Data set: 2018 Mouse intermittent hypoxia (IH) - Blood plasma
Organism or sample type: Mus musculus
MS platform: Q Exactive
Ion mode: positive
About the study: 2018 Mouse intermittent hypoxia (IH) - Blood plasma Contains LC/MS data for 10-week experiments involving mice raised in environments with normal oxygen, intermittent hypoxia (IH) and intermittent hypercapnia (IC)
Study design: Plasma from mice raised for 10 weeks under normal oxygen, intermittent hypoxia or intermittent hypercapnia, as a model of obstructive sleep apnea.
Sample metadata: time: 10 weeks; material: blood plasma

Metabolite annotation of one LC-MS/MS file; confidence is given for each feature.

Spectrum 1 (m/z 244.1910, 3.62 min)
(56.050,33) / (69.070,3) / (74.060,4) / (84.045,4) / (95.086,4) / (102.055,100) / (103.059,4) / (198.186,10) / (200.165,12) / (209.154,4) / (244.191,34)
Likely formula C13H25NO3 ([M+H]+, ion C13H26NO3+). Likely class: Carboxylic acids and derivatives.
Peak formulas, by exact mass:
56.050 C3H6N+
74.060 C3H8NO+
102.055 C4H8NO2+
198.186 C12H24NO+ (CH2O2 lost)
200.165 C11H22NO2+ (C2H4O lost)
244.191 C13H26NO3+ precursor

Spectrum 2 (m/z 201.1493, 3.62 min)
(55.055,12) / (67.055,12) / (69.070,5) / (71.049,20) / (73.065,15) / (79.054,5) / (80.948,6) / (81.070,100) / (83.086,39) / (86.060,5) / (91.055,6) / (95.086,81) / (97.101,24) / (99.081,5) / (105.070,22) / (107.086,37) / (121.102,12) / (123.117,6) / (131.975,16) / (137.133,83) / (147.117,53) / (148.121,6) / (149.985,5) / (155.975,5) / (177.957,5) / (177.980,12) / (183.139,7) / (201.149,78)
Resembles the [M+H-H2O]+ spectrum of Brassylic acid (O=C(O)CCCCCCCCCCCC(=O)O, m/z 227.1642); the precursor differs by -C2H2. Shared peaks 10, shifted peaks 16. That gives C11H21O3+. The link is tentative.
Peak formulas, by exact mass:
55.055 C4H7+
67.055 C5H7+
69.070 C5H9+
71.049 C4H7O+
73.065 C4H9O+
79.054 C6H7+
81.070 C6H9+
83.086 C6H11+
91.055 C7H7+
95.086 C7H11+
97.101 C7H13+
99.081 C6H11O+
105.070 C8H9+ (C3H12O3 lost)
107.086 C8H11+ (C3H10O3 lost)
121.102 C9H13+ (C2H8O3 lost)
123.117 C9H15+ (C2H6O3 lost)
137.133 C10H17+ (CH2O2 + H2O lost)
147.117 C11H15+ (3 H2O lost)
183.139 C11H19O2+ (H2O lost)
201.149 C11H21O3+ precursor

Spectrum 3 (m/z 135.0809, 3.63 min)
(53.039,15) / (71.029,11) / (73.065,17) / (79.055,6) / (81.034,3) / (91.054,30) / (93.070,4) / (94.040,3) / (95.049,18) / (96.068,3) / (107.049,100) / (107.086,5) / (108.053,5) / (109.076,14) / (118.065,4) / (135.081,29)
The ion is C9H11O+.
Peak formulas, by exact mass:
53.039 C4H5+ (C5H6O lost)
79.055 C6H7+ (C3H4O lost)
91.054 C7H7+ (C2H4O lost)
93.070 C7H9+ (C2H2O lost)
95.049 C6H7O+ (C3H4 lost)
107.049 C7H7O+ (C2H4 lost)
107.086 C8H11+ (CO lost)
135.081 C9H11O+ precursor

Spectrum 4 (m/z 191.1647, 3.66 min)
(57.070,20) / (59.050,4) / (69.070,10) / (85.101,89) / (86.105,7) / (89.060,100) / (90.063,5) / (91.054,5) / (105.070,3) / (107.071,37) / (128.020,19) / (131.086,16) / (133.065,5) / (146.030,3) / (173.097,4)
Likely formula C10H22O3 ([M+H]+, ion C10H23O3+). Likely class: Organooxygen compounds.
Peak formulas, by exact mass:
57.070 C4H9+
69.070 C5H9+
85.101 C6H13+
89.060 C4H9O2+
107.071 C4H11O3+ (C6H12 lost)
Candidates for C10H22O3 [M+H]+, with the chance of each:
7% 2-[2-(4-methylpentoxy)ethoxy]ethanol, CC(C)CCCOCCOCCO
6% 2-[2-(Hexyloxy)ethoxy]ethanol, CCCCCCOCCOCCO
87% something else

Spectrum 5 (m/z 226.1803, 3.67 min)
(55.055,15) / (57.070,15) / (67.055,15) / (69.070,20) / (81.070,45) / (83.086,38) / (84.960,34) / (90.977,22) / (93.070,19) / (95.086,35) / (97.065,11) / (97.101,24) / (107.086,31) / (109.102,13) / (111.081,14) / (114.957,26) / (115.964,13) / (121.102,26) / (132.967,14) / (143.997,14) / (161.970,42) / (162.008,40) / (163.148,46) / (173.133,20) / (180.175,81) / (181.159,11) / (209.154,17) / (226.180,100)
The ion is C13H24NO2+.
Peak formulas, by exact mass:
55.055 C4H7+
57.070 C4H9+
67.055 C5H7+
69.070 C5H9+
81.070 C6H9+
83.086 C6H11+
93.070 C7H9+
95.086 C7H11+
97.065 C6H9O+
97.101 C7H13+
107.086 C8H11+
109.102 C8H13+
111.081 C7H11O+
121.102 C9H13+
163.148 C12H19+ (CH5NO2 lost)
173.133 C13H17+ (2 H2O + NH3 lost)
180.175 C12H22N+ (CH2O2 lost)
181.159 C12H21O+ (CH3NO lost)
209.154 C13H21O2+ (NH3 lost)
226.180 C13H24NO2+ precursor
Candidates, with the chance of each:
9% 13-amino-13-oxotridecanoic acid, NC(=O)CCCCCCCCCCCC(=O)O as [M+H-H2O]+ (in silico)
5% azacyclotetradecane-2,14-dione, O=C1CCCCCCCCCCCC(=O)N1 as [M+H]+
86% something else
